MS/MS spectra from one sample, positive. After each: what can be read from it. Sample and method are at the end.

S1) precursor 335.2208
85.1014 226 C6H13+
89.0598 999
95.0856 96 C7H11+
107.0854 96 C8H11+
109.1012 105 C8H13+
119.0852 95 C9H11+
121.1014 97 C9H13+
133.0860 325
145.1013 99 C11H13+
173.1333 94 C13H17+
195.1230 181
201.1275 142 C14H17O+
215.1441 105 C15H19O+
233.1533 113 C15H21O2+
243.1385 100
257.1905 151 C18H25O+ (C2H6O3 lost)
275.1651 138 C17H23O3+ (C3H8O lost)
275.2009 184 C18H27O2+ (C2H4O2 lost)
285.1852 193 C19H25O2+ (CH6O2 lost)
303.1953 441 C19H27O3+ (CH4O lost)
317.2115 160 C20H29O3+ (H2O lost)
335.2233 303 C20H31O4+ precursor
Annotation?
Composition C20H31O4+; not identified further. It comes off at 6.0 min.

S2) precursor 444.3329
89.0598 685
121.0648 640 C8H9O+
133.0860 502
147.0805 111 C10H11O+
165.0910 474 C10H13O2+
209.1168 183 C12H17O3+
215.1431 139 C15H19O+
225.1273 117 C16H17O+
233.1897 182 C16H25O+
243.1380 120 C16H19O2+
257.1541 142
267.1380 189
275.1653 125
277.2170 164
285.1491 255
299.1641 162
303.1599 134
315.1807 999 C16H27O6+
317.1757 163
345.1710 183
363.1824 117
427.3058 257 C24H43O6+ (NH3 lost)
Best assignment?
Composition C24H46NO6+; not identified further. It comes off at 6.0 min.

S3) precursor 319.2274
95.0857 184 C7H11+
107.0857 259 C8H11+
109.1015 177 C8H13+
119.0856 153 C9H11+
121.0648 174 C8H9O+
159.1161 162 C12H15+
171.1169 169 C13H15+
185.1326 179 C14H17+
189.1274 147 C13H17O+
199.1485 198 C15H19+
215.1432 372 C15H19O+
227.1431 175
233.1539 741 C15H21O2+ (C5H10O lost)
241.1586 179 C17H21O+ (C3H10O2 lost)
245.1535 237 C16H21O2+ (C4H10O lost)
259.1697 455 C17H23O2+ (C3H8O lost)
259.2065 146 C18H27O+ (C2H4O2 lost)
273.2215 244 C19H29O+ (CH2O2 lost)
287.1639 229
287.2005 303 C19H27O2+ (CH4O lost)
301.2160 405 C20H29O2+ (H2O lost)
319.2257 999 C20H31O3+ precursor
Annotation?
Composition C20H31O3+; not identified further. It comes off at 6.0 min.

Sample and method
Source given for the study: environmental samples
Instrument: Q Exactive
Material: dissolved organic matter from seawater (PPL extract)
Extract: solid phase extraction (PPL), methanol
Method: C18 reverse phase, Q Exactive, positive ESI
Setting: Station M
Project: Lab ETNP 2017 and 2018
Accession: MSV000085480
